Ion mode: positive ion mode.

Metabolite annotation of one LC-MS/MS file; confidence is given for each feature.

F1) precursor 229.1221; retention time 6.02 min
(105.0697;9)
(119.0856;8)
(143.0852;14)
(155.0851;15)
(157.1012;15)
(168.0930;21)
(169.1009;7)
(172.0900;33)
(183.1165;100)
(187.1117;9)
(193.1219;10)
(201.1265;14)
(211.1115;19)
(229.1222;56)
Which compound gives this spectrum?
Composition C15H17O2+; not identified further.
Annotated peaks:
- 229.1222 = precursor
- 211.1115 = C15H15O+ (loss of H2O)
- 201.1265 = C14H17O+ (loss of CO)
- 187.1117 = C13H15O+ (loss of C2H2O)
- 183.1165 = C14H15+ (loss of CH2O2)
- 169.1009 = C13H13+ (loss of C2H4O2)
- 168.0930 = C13H12+•
- 157.1012 = C12H13+ (loss of C3H4O2)
- 155.0851 = C12H11+ (loss of C3H6O2)
- 143.0852 = C11H11+ (loss of C4H6O2)
- 119.0856 = C9H11+
- 105.0697 = C8H9+

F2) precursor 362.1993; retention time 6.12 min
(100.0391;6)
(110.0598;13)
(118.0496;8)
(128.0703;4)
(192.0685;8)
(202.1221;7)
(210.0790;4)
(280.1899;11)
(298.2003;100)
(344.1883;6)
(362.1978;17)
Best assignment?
Formula only (level 4): C17H31NO5S, [M+H]+.
Annotated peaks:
- 362.1978 = precursor
- 344.1883 = C17H30NO4S+ (loss of H2O)
- 298.2003 = C16H28NO4+ (loss of CH4OS)
- 280.1899 = C16H26NO3+ (loss of CH6O2S)
- 210.0790 = C7H16NO4S+
- 192.0685 = C7H14NO3S+
- 128.0703 = C6H10NO2+
- 118.0496 = C4H8NO3+
- 110.0598 = C6H8NO+
- 100.0391 = C4H6NO2+

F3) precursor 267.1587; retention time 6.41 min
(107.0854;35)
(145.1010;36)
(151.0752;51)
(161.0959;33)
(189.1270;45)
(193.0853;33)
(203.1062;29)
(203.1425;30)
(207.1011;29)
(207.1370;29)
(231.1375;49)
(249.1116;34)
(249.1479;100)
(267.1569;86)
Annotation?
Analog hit: parthenolide | C=C1C(=O)OC2C1CCC(C)=CCCC1(C)OC21 | [M+H]+ | delta +18.0106 | +H2O. That gives C15H23O4+. The formula is firmer than the structure.
Annotated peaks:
- 267.1569 = precursor
- 249.1479 = C15H21O3+ (loss of H2O)
- 231.1375 = C15H19O2+ (loss of 2 H2O)
- 207.1370 = C13H19O2+ (loss of C2H4O2)
- 207.1011 = C12H15O3+ (loss of C3H8O)
- 203.1425 = C14H19O+ (loss of CH2O2 + H2O)
- 203.1062 = C13H15O2+ (loss of C2H8O2)
- 193.0853 = C11H13O3+ (loss of C4H10O)
- 189.1270 = C13H17O+ (loss of C2H6O3)
- 161.0959 = C11H13O+
- 151.0752 = C9H11O2+
- 145.1010 = C11H13+
- 107.0854 = C8H11+

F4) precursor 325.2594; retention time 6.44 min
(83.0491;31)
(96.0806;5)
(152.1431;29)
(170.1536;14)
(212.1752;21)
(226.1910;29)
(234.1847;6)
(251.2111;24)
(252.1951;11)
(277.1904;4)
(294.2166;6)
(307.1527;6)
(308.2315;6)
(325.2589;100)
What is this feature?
Tentative composition C17H33N4O2+.
Annotated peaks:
- 325.2589 = precursor
- 294.2166 = C16H28N3O2+ (loss of CH5N)
- 252.1951 = C15H26NO2+ (loss of C2H7N3)
- 251.2111 = C15H27N2O+ (loss of C2H6N2O)
- 234.1847 = C15H24NO+ (loss of C2H9N3O)
- 226.1910 = C12H24N3O+ (loss of C5H9NO)
- 212.1752 = C11H22N3O+
- 170.1536 = C10H20NO+
- 152.1431 = C10H18N+
- 96.0806 = C6H10N+
- 83.0491 = C5H7O+

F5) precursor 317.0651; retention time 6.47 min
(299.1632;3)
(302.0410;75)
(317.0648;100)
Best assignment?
Composition C16H13O7+; not identified further. Class: Flavonoids.
Annotated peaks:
- 317.0648 = precursor
- 302.0410 = C15H10O7+•

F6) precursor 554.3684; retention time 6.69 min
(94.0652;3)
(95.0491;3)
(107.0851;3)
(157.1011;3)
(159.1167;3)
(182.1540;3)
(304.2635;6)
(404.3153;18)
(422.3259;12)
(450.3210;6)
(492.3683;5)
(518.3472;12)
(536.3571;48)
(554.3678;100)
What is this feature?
Composition C30H52NO8+; not identified further.
Annotated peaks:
- 554.3678 = precursor
- 536.3571 = C30H50NO7+ (loss of H2O)
- 518.3472 = C30H48NO6+ (loss of 2 H2O)
- 492.3683 = C29H50NO5+ (loss of CH2O3)
- 450.3210 = C26H44NO5+
- 422.3259 = C25H44NO4+
- 404.3153 = C25H42NO3+
- 304.2635 = C20H34NO+
- 182.1540 = C11H20NO+
- 159.1167 = C12H15+
- 157.1011 = C12H13+
- 107.0851 = C8H11+
- 95.0491 = C6H7O+
- 94.0652 = C6H8N+

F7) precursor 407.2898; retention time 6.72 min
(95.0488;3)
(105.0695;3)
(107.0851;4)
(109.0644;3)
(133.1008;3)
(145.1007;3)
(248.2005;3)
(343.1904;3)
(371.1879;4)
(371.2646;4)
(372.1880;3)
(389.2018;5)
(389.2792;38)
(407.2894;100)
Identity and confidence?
Ion C23H39N2O4+, likely [M+H]+ of C23H38N2O4; structure open.
Annotated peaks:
- 407.2894 = precursor
- 389.2792 = C23H37N2O3+ (loss of H2O)
- 248.2005 = C16H26NO+
- 145.1007 = C11H13+
- 133.1008 = C10H13+
- 109.0644 = C7H9O+
- 107.0851 = C8H11+
- 105.0695 = C8H9+
- 95.0488 = C6H7O+

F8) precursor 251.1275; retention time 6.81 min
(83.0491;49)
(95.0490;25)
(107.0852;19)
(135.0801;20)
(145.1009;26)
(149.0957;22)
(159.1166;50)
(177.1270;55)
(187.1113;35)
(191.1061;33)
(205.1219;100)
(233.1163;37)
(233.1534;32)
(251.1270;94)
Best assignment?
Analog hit: a known compound | CC(C(=O)O)=C1CCC2(C)CCC(=O)C(C)C2C1=O | [M+H]+ | delta -14.0157 | -CH2. Formula C14H18O4, [M+H]+. The scaffold is a hypothesis.
Annotated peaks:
- 251.1270 = precursor
- 233.1163 = C14H17O3+ (loss of H2O)
- 205.1219 = C13H17O2+ (loss of CH2O2)
- 191.1061 = C12H15O2+ (loss of C2H4O2)
- 187.1113 = C13H15O+ (loss of CH2O2 + H2O)
- 177.1270 = C12H17O+ (loss of C2H2O3)
- 159.1166 = C12H15+ (loss of C2H4O4)
- 149.0957 = C10H13O+
- 145.1009 = C11H13+
- 135.0801 = C9H11O+
- 107.0852 = C8H11+
- 95.0490 = C6H7O+
- 83.0491 = C5H7O+

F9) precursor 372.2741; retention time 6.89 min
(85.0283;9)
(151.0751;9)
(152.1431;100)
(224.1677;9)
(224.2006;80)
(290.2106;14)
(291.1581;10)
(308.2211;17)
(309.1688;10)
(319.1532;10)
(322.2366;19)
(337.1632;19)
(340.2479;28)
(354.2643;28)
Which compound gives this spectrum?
Ion C20H38NO5+, likely [M+H]+ of C20H37NO5; structure open.
Annotated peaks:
- 354.2643 = C20H36NO4+ (loss of H2O)
- 340.2479 = C19H34NO4+ (loss of CH4O)
- 322.2366 = C19H32NO3+ (loss of CH6O2)
- 308.2211 = C18H30NO3+ (loss of C2H8O2)
- 290.2106 = C18H28NO2+ (loss of C2H10O3)
- 224.2006 = C14H26NO+
- 152.1431 = C10H18N+
- 151.0751 = C9H11O2+
- 85.0283 = C4H5O2+

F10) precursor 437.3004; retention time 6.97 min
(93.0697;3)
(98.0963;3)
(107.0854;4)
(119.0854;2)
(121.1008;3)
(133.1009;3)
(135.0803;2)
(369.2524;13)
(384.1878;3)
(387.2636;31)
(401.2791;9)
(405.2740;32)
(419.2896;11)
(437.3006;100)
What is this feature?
Ion C24H41N2O5+, likely [M+H]+ of C24H40N2O5; structure open.
Annotated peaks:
- 437.3006 = precursor
- 419.2896 = C24H39N2O4+ (loss of H2O)
- 405.2740 = C23H37N2O4+ (loss of CH4O)
- 401.2791 = C24H37N2O3+ (loss of 2 H2O)
- 387.2636 = C23H35N2O3+ (loss of CH6O2)
- 369.2524 = C23H33N2O2+ (loss of CH8O3)
- 135.0803 = C9H11O+
- 133.1009 = C10H13+
- 121.1008 = C9H13+
- 119.0854 = C9H11+
- 107.0854 = C8H11+
- 98.0963 = C6H12N+
- 93.0697 = C7H9+

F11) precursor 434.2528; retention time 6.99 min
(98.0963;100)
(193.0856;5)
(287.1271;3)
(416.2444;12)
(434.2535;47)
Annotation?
Ion C24H36NO6+, likely [M+H]+ of C24H35NO6; structure open.
Chance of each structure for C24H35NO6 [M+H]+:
- CC1=CC2OC(=O)C(CN3CCCCC3)C2C(OC(=O)C(C)C)CC(C)(O)C=CC1=O, p=0.11
- none of these, p=0.89
Annotated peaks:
- 434.2535 = precursor
- 193.0856 = C11H13O3+
- 98.0963 = C6H12N+

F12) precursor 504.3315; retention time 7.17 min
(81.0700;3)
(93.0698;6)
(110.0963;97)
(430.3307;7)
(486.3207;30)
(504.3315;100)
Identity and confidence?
Composition C29H46NO6+; not identified further.
Annotated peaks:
- 504.3315 = precursor
- 486.3207 = C29H44NO5+ (loss of H2O)
- 430.3307 = C27H44NO3+ (loss of C2H2O3)
- 110.0963 = C7H12N+
- 93.0698 = C7H9+

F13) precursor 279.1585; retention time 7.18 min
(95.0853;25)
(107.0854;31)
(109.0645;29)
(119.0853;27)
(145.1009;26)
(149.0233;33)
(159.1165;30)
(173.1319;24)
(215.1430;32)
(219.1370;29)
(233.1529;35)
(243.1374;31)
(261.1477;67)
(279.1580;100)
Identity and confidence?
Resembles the [M+H]+ spectrum of parthenolide (C=C1C(=O)OC2C1CCC(C)=CCCC1(C)OC21, m/z 249.1485); the precursor differs by +CH2O. Likely C16H22O4, observed as [M+H]+. The scaffold is a hypothesis.
Annotated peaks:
- 279.1580 = precursor
- 261.1477 = C16H21O3+ (loss of H2O)
- 243.1374 = C16H19O2+ (loss of 2 H2O)
- 233.1529 = C15H21O2+ (loss of CH2O2)
- 219.1370 = C14H19O2+ (loss of C2H4O2)
- 215.1430 = C15H19O+ (loss of CH2O2 + H2O)
- 159.1165 = C12H15+
- 145.1009 = C11H13+
- 119.0853 = C9H11+
- 109.0645 = C7H9O+
- 107.0854 = C8H11+
- 95.0853 = C7H11+

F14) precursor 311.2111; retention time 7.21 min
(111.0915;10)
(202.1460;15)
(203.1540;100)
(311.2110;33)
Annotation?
Composition C20H27N2O+; not identified further.
Annotated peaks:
- 311.2110 = precursor
- 203.1540 = C13H19N2+
- 202.1460 = C13H18N2+•
- 111.0915 = C6H11N2+

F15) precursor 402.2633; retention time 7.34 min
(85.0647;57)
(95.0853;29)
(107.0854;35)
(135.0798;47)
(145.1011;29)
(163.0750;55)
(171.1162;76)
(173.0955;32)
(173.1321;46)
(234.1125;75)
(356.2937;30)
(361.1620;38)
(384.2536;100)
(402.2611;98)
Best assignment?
Ion C24H36NO4+, likely [M+H]+ of C24H35NO4; structure open.
Annotated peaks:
- 402.2611 = precursor
- 384.2536 = C24H34NO3+ (loss of H2O)
- 234.1125 = C13H16NO3+
- 173.1321 = C13H17+
- 173.0955 = C12H13O+
- 171.1162 = C13H15+
- 163.0750 = C10H11O2+
- 145.1011 = C11H13+
- 135.0798 = C9H11O+
- 107.0854 = C8H11+
- 95.0853 = C7H11+
- 85.0647 = C5H9O+

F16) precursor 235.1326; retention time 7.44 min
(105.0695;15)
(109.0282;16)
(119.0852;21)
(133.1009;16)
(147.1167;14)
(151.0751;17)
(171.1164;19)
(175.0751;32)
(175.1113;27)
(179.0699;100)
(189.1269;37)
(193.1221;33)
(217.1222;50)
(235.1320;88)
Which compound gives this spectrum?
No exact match. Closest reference: Terrecyclic Acid, C=C1C(=O)CC2C3CCC(C(=O)O)C12CC3(C)C ([M+H]+ 249.1485), shifted by -14.0157 (-CH2). Formula C14H18O3, [M+H]+. The link is tentative.
Annotated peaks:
- 235.1320 = precursor
- 217.1222 = C14H17O2+ (loss of H2O)
- 193.1221 = C12H17O2+ (loss of C2H2O)
- 189.1269 = C13H17O+ (loss of CH2O2)
- 179.0699 = C10H11O3+ (loss of C4H8)
- 175.1113 = C12H15O+ (loss of C2H4O2)
- 175.0751 = C11H11O2+ (loss of C3H8O)
- 171.1164 = C13H15+ (loss of CH2O2 + H2O)
- 151.0751 = C9H11O2+ (loss of C5H8O)
- 147.1167 = C11H15+ (loss of C3H4O3)
- 133.1009 = C10H13+
- 119.0852 = C9H11+
- 105.0695 = C8H9+

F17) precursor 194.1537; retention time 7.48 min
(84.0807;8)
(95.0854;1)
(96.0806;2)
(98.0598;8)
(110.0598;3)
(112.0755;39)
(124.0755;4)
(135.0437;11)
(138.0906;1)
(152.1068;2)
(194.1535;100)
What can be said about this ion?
Composition C12H20NO+; not identified further.
Annotated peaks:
- 194.1535 = precursor
- 152.1068 = C9H14NO+ (loss of C3H6)
- 124.0755 = C7H10NO+ (loss of C5H10)
- 112.0755 = C6H10NO+ (loss of C6H10)
- 110.0598 = C6H8NO+ (loss of C6H12)
- 98.0598 = C5H8NO+ (loss of C7H12)
- 96.0806 = C6H10N+ (loss of C6H10O)
- 84.0807 = C5H10N+

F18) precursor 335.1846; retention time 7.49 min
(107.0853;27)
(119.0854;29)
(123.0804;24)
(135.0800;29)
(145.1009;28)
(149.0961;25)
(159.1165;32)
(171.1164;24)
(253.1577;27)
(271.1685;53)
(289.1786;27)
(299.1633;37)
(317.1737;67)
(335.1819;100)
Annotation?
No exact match. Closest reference: Burrodin, C=C1C(=O)OC2CC(C)C3C(O)CC(=O)C3(C)CC12 ([M+H]+ 265.1434), shifted by +70.0419 (+C4H6O). Ion C19H27O5+, neutral C19H26O5. The link is tentative.
Annotated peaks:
- 335.1819 = precursor
- 317.1737 = C19H25O4+ (loss of H2O)
- 299.1633 = C19H23O3+ (loss of 2 H2O)
- 289.1786 = C18H25O3+ (loss of CH2O2)
- 271.1685 = C18H23O2+ (loss of CH2O2 + H2O)
- 253.1577 = C18H21O+ (loss of CH6O4)
- 159.1165 = C12H15+
- 149.0961 = C10H13O+
- 145.1009 = C11H13+
- 135.0800 = C9H11O+
- 123.0804 = C8H11O+
- 119.0854 = C9H11+
- 107.0853 = C8H11+

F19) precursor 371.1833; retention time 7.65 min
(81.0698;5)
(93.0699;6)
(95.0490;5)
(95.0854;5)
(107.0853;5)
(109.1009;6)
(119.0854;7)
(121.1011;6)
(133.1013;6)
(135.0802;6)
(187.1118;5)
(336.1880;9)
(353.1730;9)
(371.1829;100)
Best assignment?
Ion C20H28NaO5+, likely [M+Na]+ of C20H28O5; structure open.
Annotated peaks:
- 371.1829 = precursor
- 353.1730 = C20H26NaO4+ (loss of H2O)
- 187.1118 = C13H15O+
- 135.0802 = C9H11O+
- 133.1013 = C10H13+
- 121.1011 = C9H13+
- 119.0854 = C9H11+
- 109.1009 = C8H13+
- 107.0853 = C8H11+
- 95.0854 = C7H11+
- 95.0490 = C6H7O+
- 93.0699 = C7H9+
- 81.0698 = C6H9+

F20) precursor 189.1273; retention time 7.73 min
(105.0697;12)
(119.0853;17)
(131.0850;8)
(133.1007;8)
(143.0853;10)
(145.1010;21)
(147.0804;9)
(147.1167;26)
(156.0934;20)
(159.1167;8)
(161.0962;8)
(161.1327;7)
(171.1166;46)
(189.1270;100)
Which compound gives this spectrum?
Composition C13H17O+; not identified further.
Annotated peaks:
- 189.1270 = precursor
- 171.1166 = C13H15+ (loss of H2O)
- 161.1327 = C12H17+ (loss of CO)
- 161.0962 = C11H13O+ (loss of C2H4)
- 159.1167 = C12H15+ (loss of CH2O)
- 156.0934 = C12H12+•
- 147.1167 = C11H15+ (loss of C2H2O)
- 147.0804 = C10H11O+ (loss of C3H6)
- 145.1010 = C11H13+ (loss of C2H4O)
- 143.0853 = C11H11+ (loss of C2H6O)
- 133.1007 = C10H13+ (loss of C3H4O)
- 131.0850 = C10H11+ (loss of C3H6O)
- 119.0853 = C9H11+ (loss of C4H6O)
- 105.0697 = C8H9+ (loss of C5H8O)

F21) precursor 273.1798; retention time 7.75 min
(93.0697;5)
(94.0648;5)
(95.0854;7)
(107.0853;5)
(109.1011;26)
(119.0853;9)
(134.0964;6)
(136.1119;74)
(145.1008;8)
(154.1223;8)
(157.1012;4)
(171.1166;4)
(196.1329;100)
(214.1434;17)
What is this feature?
Ion C13H25N2O4+, likely [M+NH4]+ of C13H21NO4; structure open.
Annotated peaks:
- 214.1434 = C11H20NO3+ (loss of C2H5NO)
- 196.1329 = C11H18NO2+ (loss of C2H7NO2)
- 157.1012 = C12H13+
- 154.1223 = C9H16NO+
- 145.1008 = C11H13+
- 136.1119 = C9H14N+
- 134.0964 = C9H12N+
- 119.0853 = C9H11+
- 109.1011 = C8H13+
- 107.0853 = C8H11+
- 95.0854 = C7H11+
- 94.0648 = C6H8N+
- 93.0697 = C7H9+

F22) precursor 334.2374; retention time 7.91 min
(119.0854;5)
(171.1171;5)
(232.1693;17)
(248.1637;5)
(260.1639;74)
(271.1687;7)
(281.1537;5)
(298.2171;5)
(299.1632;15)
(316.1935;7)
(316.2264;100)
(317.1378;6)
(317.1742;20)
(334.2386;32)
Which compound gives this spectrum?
Composition C20H32NO3+; not identified further.
Annotated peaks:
- 334.2386 = precursor
- 316.2264 = C20H30NO2+ (loss of H2O)
- 298.2171 = C20H28NO+ (loss of 2 H2O)
- 271.1687 = C18H23O2+ (loss of C2H9NO)
- 260.1639 = C16H22NO2+ (loss of C4H10O)
- 248.1637 = C15H22NO2+ (loss of C5H10O)
- 232.1693 = C15H22NO+
- 171.1171 = C13H15+
- 119.0854 = C9H11+

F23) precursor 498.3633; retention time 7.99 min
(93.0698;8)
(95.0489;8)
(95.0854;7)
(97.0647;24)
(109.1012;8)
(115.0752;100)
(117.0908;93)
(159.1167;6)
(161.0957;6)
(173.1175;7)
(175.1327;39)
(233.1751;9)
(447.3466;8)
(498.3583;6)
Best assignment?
Ion C24H52NO9+, likely [M+NH4]+ of C24H48O9; structure open.
Annotated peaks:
- 498.3583 = precursor
- 233.1751 = C12H25O4+
- 175.1327 = C9H19O3+
- 173.1175 = C9H17O3+
- 161.0957 = C11H13O+
- 159.1167 = C12H15+
- 117.0908 = C6H13O2+
- 115.0752 = C6H11O2+
- 109.1012 = C8H13+
- 97.0647 = C6H9O+
- 95.0854 = C7H11+
- 95.0489 = C6H7O+
- 93.0698 = C7H9+

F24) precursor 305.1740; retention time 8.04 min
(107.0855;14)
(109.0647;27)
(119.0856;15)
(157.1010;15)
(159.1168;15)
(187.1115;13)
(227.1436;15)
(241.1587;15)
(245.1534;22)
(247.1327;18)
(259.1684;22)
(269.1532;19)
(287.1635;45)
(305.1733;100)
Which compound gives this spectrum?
Level 3: related to the [M+H-2H2O]+ ion of Dihydroartemisinin, CC1CCC2C(C)C(O)OC3OC4(C)CCC1C32OO4, with +C3H4O (+56.0262 Da). Ion formula C18H25O4+. Treat the relationship as a lead only.
Annotated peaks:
- 305.1733 = precursor
- 287.1635 = C18H23O3+ (loss of H2O)
- 269.1532 = C18H21O2+ (loss of 2 H2O)
- 259.1684 = C17H23O2+ (loss of CH2O2)
- 247.1327 = C15H19O3+ (loss of C3H6O)
- 245.1534 = C16H21O2+ (loss of C2H4O2)
- 241.1587 = C17H21O+ (loss of CH2O2 + H2O)
- 227.1436 = C16H19O+ (loss of C2H6O3)
- 187.1115 = C13H15O+
- 157.1010 = C12H13+
- 119.0856 = C9H11+
- 109.0647 = C7H9O+
- 107.0855 = C8H11+

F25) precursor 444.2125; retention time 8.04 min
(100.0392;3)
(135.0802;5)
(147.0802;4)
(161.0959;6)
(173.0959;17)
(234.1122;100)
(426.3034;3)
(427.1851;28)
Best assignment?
Composition C23H30N3O6+; not identified further. Class: Benzene and substituted derivatives.
Annotated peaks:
- 427.1851 = C23H27N2O6+ (loss of NH3)
- 234.1122 = C13H16NO3+
- 173.0959 = C12H13O+
- 161.0959 = C11H13O+
- 147.0802 = C10H11O+
- 135.0802 = C9H11O+

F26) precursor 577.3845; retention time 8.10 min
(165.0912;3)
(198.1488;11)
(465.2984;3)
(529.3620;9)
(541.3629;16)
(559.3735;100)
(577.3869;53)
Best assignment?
Tentative composition C32H53N2O7+.
Annotated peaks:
- 577.3869 = precursor
- 559.3735 = C32H51N2O6+ (loss of H2O)
- 541.3629 = C32H49N2O5+ (loss of 2 H2O)
- 529.3620 = C31H49N2O5+ (loss of CH4O2)
- 198.1488 = C11H20NO2+

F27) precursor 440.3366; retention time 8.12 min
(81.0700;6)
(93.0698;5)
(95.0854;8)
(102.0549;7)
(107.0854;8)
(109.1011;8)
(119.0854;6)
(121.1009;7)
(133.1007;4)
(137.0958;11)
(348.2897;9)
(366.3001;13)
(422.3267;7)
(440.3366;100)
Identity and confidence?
Composition C25H46NO5+; not identified further.
Annotated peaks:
- 440.3366 = precursor
- 422.3267 = C25H44NO4+ (loss of H2O)
- 366.3001 = C22H40NO3+ (loss of C3H6O2)
- 348.2897 = C22H38NO2+ (loss of C3H8O3)
- 137.0958 = C9H13O+
- 133.1007 = C10H13+
- 121.1009 = C9H13+
- 119.0854 = C9H11+
- 109.1011 = C8H13+
- 107.0854 = C8H11+
- 102.0549 = C4H8NO2+
- 95.0854 = C7H11+
- 93.0698 = C7H9+
- 81.0700 = C6H9+

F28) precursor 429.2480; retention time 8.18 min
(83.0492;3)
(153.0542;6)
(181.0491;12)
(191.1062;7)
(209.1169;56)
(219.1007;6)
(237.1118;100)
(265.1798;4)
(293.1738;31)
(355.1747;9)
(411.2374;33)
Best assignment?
Composition C22H37O8+; not identified further.
Annotated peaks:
- 411.2374 = C22H35O7+ (loss of H2O)
- 355.1747 = C18H27O7+ (loss of C4H10O)
- 293.1738 = C17H25O4+
- 265.1798 = C16H25O3+
- 237.1118 = C13H17O4+
- 219.1007 = C13H15O3+
- 209.1169 = C12H17O3+
- 191.1062 = C12H15O2+
- 181.0491 = C9H9O4+
- 153.0542 = C8H9O3+

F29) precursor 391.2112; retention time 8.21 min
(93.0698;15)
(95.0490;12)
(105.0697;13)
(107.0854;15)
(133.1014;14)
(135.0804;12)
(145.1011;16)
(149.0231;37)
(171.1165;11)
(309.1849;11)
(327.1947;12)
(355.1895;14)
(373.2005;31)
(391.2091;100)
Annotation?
Composition C22H31O6+; not identified further.
Annotated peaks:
- 391.2091 = precursor
- 373.2005 = C22H29O5+ (loss of H2O)
- 355.1895 = C22H27O4+ (loss of 2 H2O)
- 327.1947 = C21H27O3+ (loss of CH2O2 + H2O)
- 309.1849 = C21H25O2+ (loss of CH6O4)
- 171.1165 = C13H15+
- 149.0231 = C8H5O3+
- 145.1011 = C11H13+
- 135.0804 = C9H11O+
- 133.1014 = C10H13+
- 107.0854 = C8H11+
- 105.0697 = C8H9+
- 95.0490 = C6H7O+
- 93.0698 = C7H9+

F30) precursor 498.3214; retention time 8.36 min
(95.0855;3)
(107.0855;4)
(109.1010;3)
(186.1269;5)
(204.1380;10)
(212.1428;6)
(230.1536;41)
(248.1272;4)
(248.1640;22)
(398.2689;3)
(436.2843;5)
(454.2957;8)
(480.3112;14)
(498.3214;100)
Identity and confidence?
Composition C30H44NO5+; not identified further.
Annotated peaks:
- 498.3214 = precursor
- 480.3112 = C30H42NO4+ (loss of H2O)
- 454.2957 = C28H40NO4+ (loss of C2H4O)
- 436.2843 = C28H38NO3+ (loss of C2H6O2)
- 398.2689 = C25H36NO3+
- 248.1640 = C15H22NO2+
- 248.1272 = C14H18NO3+
- 230.1536 = C15H20NO+
- 212.1428 = C15H18N+
- 204.1380 = C13H18NO+
- 186.1269 = C13H16N+
- 109.1010 = C8H13+
- 107.0855 = C8H11+
- 95.0855 = C7H11+

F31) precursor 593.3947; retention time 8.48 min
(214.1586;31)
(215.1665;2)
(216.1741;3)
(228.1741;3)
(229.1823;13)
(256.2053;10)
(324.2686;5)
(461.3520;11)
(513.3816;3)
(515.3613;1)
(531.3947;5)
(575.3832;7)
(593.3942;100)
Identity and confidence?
Precursor ion composition C36H53N2O5+; no structure assigned.
Annotated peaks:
- 593.3942 = precursor
- 575.3832 = C36H51N2O4+ (loss of H2O)
- 531.3947 = C35H51N2O2+ (loss of CH2O3)
- 515.3613 = C34H47N2O2+ (loss of C2H6O3)
- 513.3816 = C35H49N2O+ (loss of CH4O4)
- 461.3520 = C31H45N2O+
- 324.2686 = C23H34N+
- 256.2053 = C18H26N+
- 229.1823 = C16H23N+•
- 228.1741 = C16H22N+
- 216.1741 = C15H22N+
- 214.1586 = C15H20N+

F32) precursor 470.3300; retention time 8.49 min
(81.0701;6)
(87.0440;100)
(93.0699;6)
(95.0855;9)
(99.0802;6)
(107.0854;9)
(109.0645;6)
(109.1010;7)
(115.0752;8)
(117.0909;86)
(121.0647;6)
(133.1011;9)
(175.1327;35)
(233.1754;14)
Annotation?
Ion C22H48NO9+, likely [M+NH4]+ of C22H44O9; structure open. Class: Organooxygen compounds.
Annotated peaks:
- 175.1327 = C9H19O3+
- 133.1011 = C10H13+
- 121.0647 = C8H9O+
- 117.0909 = C6H13O2+
- 115.0752 = C6H11O2+
- 109.1010 = C8H13+
- 109.0645 = C7H9O+
- 107.0854 = C8H11+
- 99.0802 = C6H11O+
- 95.0855 = C7H11+
- 93.0699 = C7H9+
- 87.0440 = C4H7O2+
- 81.0701 = C6H9+

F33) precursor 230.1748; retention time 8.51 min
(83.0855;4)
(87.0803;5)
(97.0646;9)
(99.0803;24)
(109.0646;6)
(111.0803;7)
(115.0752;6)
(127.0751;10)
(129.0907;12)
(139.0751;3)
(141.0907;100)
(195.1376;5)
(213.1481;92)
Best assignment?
Ion C12H24NO3+, likely [M+NH4]+ of C12H20O3; structure open.
Annotated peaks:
- 213.1481 = C12H21O3+ (loss of NH3)
- 195.1376 = C12H19O2+ (loss of H2O + NH3)
- 141.0907 = C8H13O2+ (loss of C4H11NO)
- 129.0907 = C7H13O2+
- 127.0751 = C7H11O2+
- 115.0752 = C6H11O2+
- 111.0803 = C7H11O+
- 109.0646 = C7H9O+
- 99.0803 = C6H11O+
- 97.0646 = C6H9O+
- 87.0803 = C5H11O+
- 83.0855 = C6H11+
